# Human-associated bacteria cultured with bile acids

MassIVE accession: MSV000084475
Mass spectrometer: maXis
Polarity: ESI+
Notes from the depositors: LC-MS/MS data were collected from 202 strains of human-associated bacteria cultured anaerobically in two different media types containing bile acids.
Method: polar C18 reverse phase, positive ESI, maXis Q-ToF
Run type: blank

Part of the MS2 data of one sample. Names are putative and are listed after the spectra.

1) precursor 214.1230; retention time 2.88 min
strong (>30%): 157.088 [C11H11N+•] 186.091 [C12H12NO+ loss of C2H4]
medium (5-30%): 84.958 87.102 92.048 102.967 106.075 128.986 129.899 131.929 133.100 [C10H13+ loss of C4H3NO] 140.916 157.023 160.932 166.961 176.937 185.082 208.917
weak (<5%): 188.093
2) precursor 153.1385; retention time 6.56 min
strong (>30%): 153.139 [C9H17N2+ (precursor)]
medium (5-30%): 96.080 [C6H10N+ loss of C3H7N] 98.059 111.092 [C6H11N2+ loss of C3H6] 122.082 125.106 [C7H13N2+ loss of C2H4]
weak (<5%): 109.074 112.096
3) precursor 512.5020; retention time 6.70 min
strong (>30%): 256.264 [C16H34NO+] 283.263 [C18H35O2+] 512.506 [C32H66NO3+ (precursor)]
medium (5-30%): 85.101 [C6H13+] 88.075 [C4H10NO+] 90.974 95.085 [C7H11+] 102.091 [C5H12NO+] 128.953 202.903 210.035 228.234 [C14H30NO+] 257.272 284.269 352.832 447.952 494.390
weak (<5%): 80.949 184.889 185.146 200.954 223.097 241.083 255.229 260.867 274.273 [C16H36NO2+] 284.813 308.841 311.299 312.311 387.171 400.847 423.105 465.231 494.454

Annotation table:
1 (214.1230): Likely formula C14H15NO ([M+H]+, ion C14H16NO+).
2 (153.1385): Composition C9H17N2+; not identified further.
3 (512.5020): Composition C32H66NO3+; not identified further.
